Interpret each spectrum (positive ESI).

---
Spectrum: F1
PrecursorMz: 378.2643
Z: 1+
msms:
  - [83.087, 0.11]
  - [100.111, 1.00, "C6H14N+"]
  - [256.965, 0.16]
  - [257.971, 0.04]
  - [378.262, 0.48, "C22H36NO4+ (precursor)"]
Result: Likely formula C22H35NO4 ([M+H]+, ion C22H36NO4+). Class: Benzene and substituted derivatives. (p = 0.93). Retention 5.3 min.

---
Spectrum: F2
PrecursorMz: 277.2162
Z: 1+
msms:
  - [157.016, 0.06]
  - [179.106, 0.15, "C11H15O2+ (C7H14 lost)"]
  - [235.168, 1.00, "C15H23O2+ (C3H6 lost)"]
  - [277.214, 0.39, "C18H29O2+ (precursor)"]
Result: Likely formula C18H28O2 ([M+H]+, ion C18H29O2+). (p = 0.97). Retention 5.3 min.

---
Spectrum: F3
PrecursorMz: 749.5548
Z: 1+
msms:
  - [184.072, 0.02]
  - [528.473, 0.07]
  - [566.490, 0.18]
  - [652.466, 0.03]
  - [690.483, 0.28, "C38H70NNaO6P+ (C3H9N lost)"]
  - [749.554, 1.00, "C41H79N2NaO6P+ (precursor)"]
Result: Likely formula C41H79N2O6P ([M+Na]+, ion C41H79N2NaO6P+). Class: Sphingolipids. (p = 0.97). Retention 5.7 min.

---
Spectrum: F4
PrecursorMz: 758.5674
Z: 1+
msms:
  - [184.072, 0.22, "C5H15NO4P+"]
  - [699.421, 0.02]
  - [699.450, 0.02]
  - [758.565, 1.00, "C42H81NO8P+ (precursor)"]
Result: PC 34:2, C42H80NO8P, [M+H]+; phosphatidylcholine by its class-specific fragments. Retention 5.7 min.

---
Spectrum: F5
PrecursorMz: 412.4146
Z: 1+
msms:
  - [212.236, 0.30, "C14H30N+"]
  - [227.199, 0.22, "C14H27O2+"]
  - [230.246, 0.09, "C14H32NO+"]
  - [395.386, 0.01, "C26H51O2+ (NH3 lost)"]
  - [412.414, 1.00, "C26H54NO2+ (precursor)"]
Result: Likely formula C26H53NO2 ([M+H]+, ion C26H54NO2+). Class: Fatty Acyls. (p = 1.00). Retention 5.8 min.
Structure candidates for C26H53NO2 [M+H]+, most likely first: CCCCCCCCCCCCNCCOC(=O)CCCCCCCCCCC (in silico), p=14%; something else, p=86%

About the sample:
Organism or sample type: Ovis aries
Treatment: gestational BPA
Dose: medium
Material: plasma
Study: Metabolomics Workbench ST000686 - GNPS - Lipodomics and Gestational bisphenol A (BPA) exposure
